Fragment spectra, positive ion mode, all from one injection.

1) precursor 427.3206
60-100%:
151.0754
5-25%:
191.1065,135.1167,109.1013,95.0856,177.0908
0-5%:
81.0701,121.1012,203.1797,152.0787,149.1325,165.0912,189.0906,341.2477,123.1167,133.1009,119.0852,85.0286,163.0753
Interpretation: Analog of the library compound (CC(C)=CCCC(C)=CCCC(C)=CCC=C(C)CCc1cc(O)cc(O)c1O); mass difference +28.0313, +C2H4. That gives C28H42O3 ([M+H]+). Treat the relationship as a lead only. Eluted at 414 s.
Peak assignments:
  m/z 203.1797 C15H23+
  m/z 191.1065 C12H15O2+
  m/z 189.0906 C12H13O2+
  m/z 177.0908 C11H13O2+
  m/z 165.0912 C10H13O2+
  m/z 163.0753 C10H11O2+
  m/z 151.0754 C9H11O2+
  m/z 149.1325 C11H17+
  m/z 135.1167 C10H15+
  m/z 133.1009 C10H13+
  m/z 123.1167 C9H15+
  m/z 121.1012 C9H13+
  m/z 119.0852 C9H11+
  m/z 109.1013 C8H13+
  m/z 95.0856 C7H11+
  m/z 81.0701 C6H9+

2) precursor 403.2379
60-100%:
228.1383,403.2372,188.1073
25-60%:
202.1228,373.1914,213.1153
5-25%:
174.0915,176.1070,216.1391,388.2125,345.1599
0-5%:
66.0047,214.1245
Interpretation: Best ion formula, uncertain: C26H31N2O2+. Eluted at 443 s.
Peak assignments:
  m/z 403.2372 C26H31N2O2+ precursor
  m/z 373.1914 C24H25N2O2+ (loss of C2H6)
  m/z 345.1599 C22H21N2O2+ (loss of C4H10)
  m/z 228.1383 C15H18NO+ (loss of C11H13NO)
  m/z 216.1391 C14H18NO+ (loss of C12H13NO)
  m/z 213.1153 C14H15NO+•
  m/z 202.1228 C13H16NO+
  m/z 188.1073 C12H14NO+
  m/z 176.1070 C11H14NO+
  m/z 174.0915 C11H12NO+

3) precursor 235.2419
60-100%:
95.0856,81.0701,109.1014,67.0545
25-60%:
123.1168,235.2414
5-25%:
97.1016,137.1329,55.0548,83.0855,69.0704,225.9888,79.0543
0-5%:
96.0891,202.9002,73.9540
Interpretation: The ion is C17H31+. Eluted at 432 s.
Chance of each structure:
  heptadeca-8,10-dien-7-ol, CCCCCCC=CC=CC(O)CCCCCC as [M+H-H2O]+ (8%)
  heptadeca-9,11-dien-8-ol, CCCCCC=CC=CC(O)CCCCCCC as [M+H-H2O]+ (8%)
  heptadeca-7,9-dien-6-ol, CCCCCCCC=CC=CC(O)CCCCC as [M+H-H2O]+ (8%)
  3Z,6Z,9Z-Heptadecatriene, CCC=CCC=CCC=CCCCCCCC as [M+H]+ (8%)
  not listed (68%)
Peak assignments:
  m/z 235.2414 C17H31+ precursor
  m/z 137.1329 C10H17+ (loss of C7H14)
  m/z 123.1168 C9H15+ (loss of C8H16)
  m/z 109.1014 C8H13+ (loss of C9H18)
  m/z 97.1016 C7H13+ (loss of C10H18)
  m/z 95.0856 C7H11+ (loss of C10H20)
  m/z 83.0855 C6H11+ (loss of C11H20)
  m/z 81.0701 C6H9+ (loss of C11H22)
  m/z 79.0543 C6H7+ (loss of C11H24)
  m/z 69.0704 C5H9+ (loss of C12H22)
  m/z 67.0545 C5H7+ (loss of C12H24)
  m/z 55.0548 C4H7+ (loss of C13H24)

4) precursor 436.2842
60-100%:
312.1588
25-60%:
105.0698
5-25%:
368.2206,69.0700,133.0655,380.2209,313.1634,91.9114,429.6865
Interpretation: Ion C28H38NO3+, likely [M+H]+ of C28H37NO3; structure open. Eluted at 440 s.
Peak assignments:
  m/z 380.2209 C24H30NO3+ (loss of C4H8)
  m/z 368.2206 C23H30NO3+ (loss of C5H8)
  m/z 312.1588 C19H22NO3+ (loss of C9H16)
  m/z 133.0655 C9H9O+
  m/z 105.0698 C8H9+
  m/z 69.0700 C5H9+

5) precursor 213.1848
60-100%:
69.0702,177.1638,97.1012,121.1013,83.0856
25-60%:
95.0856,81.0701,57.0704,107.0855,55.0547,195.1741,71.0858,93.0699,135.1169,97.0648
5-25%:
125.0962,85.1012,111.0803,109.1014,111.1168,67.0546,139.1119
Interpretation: The ion is C13H25O2+. Eluted at 418 s.
Chance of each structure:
  13-Hydroxytridecanoic acid, O=C(O)CCCCCCCCCCCCO as [M+H-H2O]+ (4%)
  delta-Tridecalactone, CCCCCCCCC1CCCC(=O)O1 as [M+H]+ (4%)
  8-hydroxytridecanoic acid, CCCCCC(O)CCCCCCC(=O)O as [M+H-H2O]+ (3%)
  not listed (89%)
Peak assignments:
  m/z 195.1741 C13H23O+ (loss of H2O)
  m/z 177.1638 C13H21+ (loss of 2 H2O)
  m/z 139.1119 C9H15O+ (loss of C4H10O)
  m/z 135.1169 C10H15+ (loss of C3H10O2)
  m/z 125.0962 C8H13O+ (loss of C5H12O)
  m/z 111.1168 C8H15+ (loss of C5H10O2)
  m/z 111.0803 C7H11O+ (loss of C6H14O)
  m/z 109.1014 C8H13+ (loss of C5H12O2)
  m/z 107.0855 C8H11+ (loss of C5H14O2)
  m/z 97.1012 C7H13+ (loss of C6H12O2)
  m/z 97.0648 C6H9O+ (loss of C7H16O)
  m/z 95.0856 C7H11+ (loss of C6H14O2)
  m/z 93.0699 C7H9+ (loss of C6H16O2)
  m/z 85.1012 C6H13+ (loss of C7H12O2)
  m/z 83.0856 C6H11+ (loss of C7H14O2)
  m/z 81.0701 C6H9+ (loss of C7H16O2)
  m/z 71.0858 C5H11+ (loss of C8H14O2)
  m/z 69.0702 C5H9+ (loss of C8H16O2)
  m/z 67.0546 C5H7+ (loss of C8H18O2)
  m/z 57.0704 C4H9+ (loss of C9H16O2)
  m/z 55.0547 C4H7+ (loss of C9H18O2)

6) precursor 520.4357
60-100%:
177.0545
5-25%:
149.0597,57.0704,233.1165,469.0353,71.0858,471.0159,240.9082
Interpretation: Ion C32H58NO4+, likely [M+NH4]+ of C32H54O4; structure open. Eluted at 606 s.
Peak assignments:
  m/z 233.1165 C14H17O3+
  m/z 177.0545 C10H9O3+
  m/z 149.0597 C9H9O2+
  m/z 71.0858 C5H11+
  m/z 57.0704 C4H9+

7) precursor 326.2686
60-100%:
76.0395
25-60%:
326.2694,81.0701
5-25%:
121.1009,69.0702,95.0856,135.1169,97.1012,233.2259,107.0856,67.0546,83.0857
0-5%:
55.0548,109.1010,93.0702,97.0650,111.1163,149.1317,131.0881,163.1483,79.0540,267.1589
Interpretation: The ion is C19H36NO3+. Eluted at 406 s.
Peak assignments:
  m/z 326.2694 C19H36NO3+ precursor
  m/z 233.2259 C17H29+ (loss of C2H7NO3)
  m/z 135.1169 C10H15+ (loss of C9H21NO3)
  m/z 121.1009 C9H13+
  m/z 109.1010 C8H13+
  m/z 107.0856 C8H11+
  m/z 97.1012 C7H13+
  m/z 95.0856 C7H11+
  m/z 93.0702 C7H9+
  m/z 83.0857 C6H11+
  m/z 81.0701 C6H9+
  m/z 76.0395 C2H6NO2+
  m/z 69.0702 C5H9+
  m/z 67.0546 C5H7+
  m/z 55.0548 C4H7+

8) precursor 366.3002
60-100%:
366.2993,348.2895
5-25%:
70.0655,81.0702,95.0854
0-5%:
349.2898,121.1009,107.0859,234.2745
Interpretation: The ion is C22H40NO3+. Eluted at 422 s.
Peak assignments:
  m/z 366.2993 C22H40NO3+ precursor
  m/z 348.2895 C22H38NO2+ (loss of H2O)
  m/z 121.1009 C9H13+
  m/z 107.0859 C8H11+
  m/z 95.0854 C7H11+
  m/z 81.0702 C6H9+
  m/z 70.0655 C4H8N+

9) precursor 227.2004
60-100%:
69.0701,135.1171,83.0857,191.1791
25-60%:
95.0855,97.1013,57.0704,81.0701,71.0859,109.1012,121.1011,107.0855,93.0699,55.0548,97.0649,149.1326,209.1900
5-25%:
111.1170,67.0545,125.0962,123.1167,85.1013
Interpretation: The ion is C14H27O2+. Eluted at 418 s.
Peak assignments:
  m/z 209.1900 C14H25O+ (loss of H2O)
  m/z 191.1791 C14H23+ (loss of 2 H2O)
  m/z 149.1326 C11H17+ (loss of C3H10O2)
  m/z 125.0962 C8H13O+ (loss of C6H14O)
  m/z 123.1167 C9H15+ (loss of C5H12O2)
  m/z 121.1011 C9H13+ (loss of C5H14O2)
  m/z 111.1170 C8H15+ (loss of C6H12O2)
  m/z 109.1012 C8H13+ (loss of C6H14O2)
  m/z 107.0855 C8H11+ (loss of C6H16O2)
  m/z 97.1013 C7H13+ (loss of C7H14O2)
  m/z 97.0649 C6H9O+ (loss of C8H18O)
  m/z 95.0855 C7H11+ (loss of C7H16O2)
  m/z 93.0699 C7H9+ (loss of C7H18O2)
  m/z 85.1013 C6H13+ (loss of C8H14O2)
  m/z 83.0857 C6H11+ (loss of C8H16O2)
  m/z 81.0701 C6H9+ (loss of C8H18O2)
  m/z 71.0859 C5H11+ (loss of C9H16O2)
  m/z 69.0701 C5H9+ (loss of C9H18O2)
  m/z 67.0545 C5H7+ (loss of C9H20O2)
  m/z 57.0704 C4H9+ (loss of C10H18O2)
  m/z 55.0548 C4H7+ (loss of C10H20O2)

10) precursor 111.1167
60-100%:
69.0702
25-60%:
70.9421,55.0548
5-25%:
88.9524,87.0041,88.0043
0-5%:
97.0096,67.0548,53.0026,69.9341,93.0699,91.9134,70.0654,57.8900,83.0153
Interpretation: The ion is C8H15+. Eluted at 432 s.
Peak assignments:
  m/z 69.0702 C5H9+ (loss of C3H6)
  m/z 67.0548 C5H7+ (loss of C3H8)
  m/z 55.0548 C4H7+ (loss of C4H8)

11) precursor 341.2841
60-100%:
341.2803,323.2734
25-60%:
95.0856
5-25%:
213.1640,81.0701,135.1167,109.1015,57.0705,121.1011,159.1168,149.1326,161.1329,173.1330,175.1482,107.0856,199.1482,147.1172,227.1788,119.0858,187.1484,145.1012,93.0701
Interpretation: Neutral formula C24H40O3 ([M+H-2H2O]+); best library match Lithocholic acid, SMILES CC(CCC(=O)O)C1CCC2C3CCC4CC(O)CCC4(C)C3CCC12C. Eluted at 403 s.
Peak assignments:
  m/z 341.2803 C24H37O+ precursor
  m/z 323.2734 C24H35+ (loss of H2O)
  m/z 227.1788 C17H23+ (loss of C7H14O)
  m/z 213.1640 C16H21+ (loss of C8H16O)
  m/z 199.1482 C15H19+ (loss of C9H18O)
  m/z 187.1484 C14H19+ (loss of C10H18O)
  m/z 175.1482 C13H19+ (loss of C11H18O)
  m/z 173.1330 C13H17+ (loss of C11H20O)
  m/z 161.1329 C12H17+ (loss of C12H20O)
  m/z 159.1168 C12H15+ (loss of C12H22O)
  m/z 149.1326 C11H17+ (loss of C13H20O)
  m/z 147.1172 C11H15+ (loss of C13H22O)
  m/z 145.1012 C11H13+ (loss of C13H24O)
  m/z 135.1167 C10H15+
  m/z 121.1011 C9H13+
  m/z 119.0858 C9H11+
  m/z 109.1015 C8H13+
  m/z 107.0856 C8H11+
  m/z 95.0856 C7H11+
  m/z 93.0701 C7H9+
  m/z 81.0701 C6H9+

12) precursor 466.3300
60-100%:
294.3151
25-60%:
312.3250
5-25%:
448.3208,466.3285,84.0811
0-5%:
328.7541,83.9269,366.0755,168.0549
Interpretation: Ion C23H49NO6P+, likely [M+H]+ of C23H48NO6P; structure open. Eluted at 419 s.
Peak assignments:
  m/z 466.3285 C23H49NO6P+ precursor
  m/z 312.3250 C20H42NO+ (loss of C3H7O5P)
  m/z 294.3151 C20H40N+ (loss of C3H9O6P)
  m/z 84.0811 C5H10N+

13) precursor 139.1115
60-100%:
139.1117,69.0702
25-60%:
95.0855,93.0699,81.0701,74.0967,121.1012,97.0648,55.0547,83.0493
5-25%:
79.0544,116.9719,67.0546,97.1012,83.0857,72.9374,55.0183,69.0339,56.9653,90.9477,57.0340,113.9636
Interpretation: The ion is C9H15O+. Eluted at 418 s.
Peak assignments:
  m/z 139.1117 C9H15O+ precursor
  m/z 121.1012 C9H13+ (loss of H2O)
  m/z 97.1012 C7H13+ (loss of C2H2O)
  m/z 97.0648 C6H9O+ (loss of C3H6)
  m/z 95.0855 C7H11+ (loss of C2H4O)
  m/z 93.0699 C7H9+ (loss of C2H6O)
  m/z 83.0857 C6H11+ (loss of C3H4O)
  m/z 83.0493 C5H7O+ (loss of C4H8)
  m/z 81.0701 C6H9+ (loss of C3H6O)
  m/z 79.0544 C6H7+ (loss of C3H8O)
  m/z 69.0702 C5H9+ (loss of C4H6O)
  m/z 69.0339 C4H5O+ (loss of C5H10)
  m/z 67.0546 C5H7+ (loss of C4H8O)
  m/z 57.0340 C3H5O+ (loss of C6H10)
  m/z 55.0547 C4H7+ (loss of C5H8O)
  m/z 55.0183 C3H3O+ (loss of C6H12)

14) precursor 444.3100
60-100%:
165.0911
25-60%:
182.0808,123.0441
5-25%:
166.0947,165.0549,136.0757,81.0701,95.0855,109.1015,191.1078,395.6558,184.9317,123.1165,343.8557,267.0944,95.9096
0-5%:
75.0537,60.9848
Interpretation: Level 3: C27H41NO4 | [M+H]+ | FA 18:2 amide of tyrosine or isomer. Double-bond position and branching are not determined. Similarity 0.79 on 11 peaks. Eluted at 427 s.
Peak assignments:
  m/z 182.0808 C9H12NO3+
  m/z 165.0911 C10H13O2+
  m/z 165.0549 C9H9O3+
  m/z 136.0757 C8H10NO+
  m/z 123.1165 C9H15+
  m/z 123.0441 C7H7O2+
  m/z 109.1015 C8H13+
  m/z 95.0855 C7H11+
  m/z 81.0701 C6H9+

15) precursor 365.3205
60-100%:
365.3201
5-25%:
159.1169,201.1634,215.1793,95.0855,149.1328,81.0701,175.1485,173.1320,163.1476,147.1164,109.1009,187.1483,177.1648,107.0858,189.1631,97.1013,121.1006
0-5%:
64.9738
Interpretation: Best ion formula, uncertain: C27H41+. Eluted at 425 s.
Peak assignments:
  m/z 365.3201 C27H41+ precursor
  m/z 215.1793 C16H23+ (loss of C11H18)
  m/z 201.1634 C15H21+ (loss of C12H20)
  m/z 189.1631 C14H21+ (loss of C13H20)
  m/z 187.1483 C14H19+ (loss of C13H22)
  m/z 177.1648 C13H21+ (loss of C14H20)
  m/z 175.1485 C13H19+ (loss of C14H22)
  m/z 173.1320 C13H17+ (loss of C14H24)
  m/z 163.1476 C12H19+
  m/z 159.1169 C12H15+
  m/z 149.1328 C11H17+
  m/z 147.1164 C11H15+
  m/z 121.1006 C9H13+
  m/z 109.1009 C8H13+
  m/z 107.0858 C8H11+
  m/z 97.1013 C7H13+
  m/z 95.0855 C7H11+
  m/z 81.0701 C6H9+

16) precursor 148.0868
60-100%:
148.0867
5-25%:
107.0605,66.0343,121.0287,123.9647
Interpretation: The ion is C8H10N3+. Eluted at 520 s.
Peak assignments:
  m/z 148.0867 C8H10N3+ precursor
  m/z 107.0605 C6H7N2+ (loss of C2H3N)
  m/z 66.0343 C4H4N+ (loss of C4H6N2)

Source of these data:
Species: Mus musculus
Instrument: Q Exactive
Method: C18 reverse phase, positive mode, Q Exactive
Latitude and longitude as deposited: 40.10 N, 107.25 W
Time: day -1
Social defeat: SD
Material: feces
Setting: chronic disruption of rhythms
Strain: C57BL/6N
Treatment: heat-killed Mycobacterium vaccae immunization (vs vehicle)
Project: ONR Primary - Stool
